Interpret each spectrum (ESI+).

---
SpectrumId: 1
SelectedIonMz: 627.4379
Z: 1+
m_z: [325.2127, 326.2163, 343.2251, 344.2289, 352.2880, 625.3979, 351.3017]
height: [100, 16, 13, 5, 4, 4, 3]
ion: ["C20H30NaO2+", null, null, null, null, null, null]
Interpretation: The ion is C40H60NaO4+. Class: Prenol lipids. (p = 0.98). RT 467 s.

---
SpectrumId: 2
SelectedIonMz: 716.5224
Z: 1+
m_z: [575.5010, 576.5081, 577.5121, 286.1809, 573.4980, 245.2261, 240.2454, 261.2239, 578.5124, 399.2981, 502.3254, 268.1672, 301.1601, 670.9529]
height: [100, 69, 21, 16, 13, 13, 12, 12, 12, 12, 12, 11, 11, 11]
ion: ["C37H67O4+", "C37H68O4+•", null, "C18H24NO2+", "C34H70O4P+", "C18H29+", null, null, null, null, null, "C11H27NO4P+", null, null]
Interpretation: Level 3: PE 34:2 | C39H74NO8P | [M+H]+. RT 474 s.

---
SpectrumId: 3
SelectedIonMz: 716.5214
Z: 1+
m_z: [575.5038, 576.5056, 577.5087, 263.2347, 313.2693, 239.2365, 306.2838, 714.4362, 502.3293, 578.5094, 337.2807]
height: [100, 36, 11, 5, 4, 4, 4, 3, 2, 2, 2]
ion: ["C37H67O4+", null, null, null, null, null, null, null, null, null, null]
Interpretation: PE 34:2, C39H74NO8P, [M+H]+; phosphatidylethanolamine by its class-specific fragments. RT 489 s.

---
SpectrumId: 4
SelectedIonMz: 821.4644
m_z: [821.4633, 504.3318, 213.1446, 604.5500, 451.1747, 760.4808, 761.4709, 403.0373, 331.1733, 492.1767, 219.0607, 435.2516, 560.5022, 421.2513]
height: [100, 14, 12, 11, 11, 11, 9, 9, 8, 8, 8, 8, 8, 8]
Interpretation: Unassigned. RT 496 s.

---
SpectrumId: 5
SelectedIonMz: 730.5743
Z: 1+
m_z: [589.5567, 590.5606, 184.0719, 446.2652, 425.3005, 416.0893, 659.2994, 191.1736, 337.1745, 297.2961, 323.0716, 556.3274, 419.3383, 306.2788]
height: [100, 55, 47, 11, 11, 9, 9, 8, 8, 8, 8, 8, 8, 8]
ion: ["C39H73O3+", "C35H77NO3P+", "C9H12O4+•", "C22H41NO6P+", "C21H46O6P+", null, null, null, null, null, null, null, null, "C20H36NO+"]
Interpretation: The ion is C41H81NO7P+. Class: Glycerophospholipids. (p = 0.92). RT 516 s.

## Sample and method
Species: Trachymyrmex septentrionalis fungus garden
Mass spectrometer: maXis
Study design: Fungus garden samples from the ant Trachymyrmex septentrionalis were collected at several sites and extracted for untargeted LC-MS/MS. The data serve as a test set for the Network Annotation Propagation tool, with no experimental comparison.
Method: C18 reversed phase, ESI, maXis Q-TOF
Extract: dichloromethane/methanol
Material: fungus garden
Dataset: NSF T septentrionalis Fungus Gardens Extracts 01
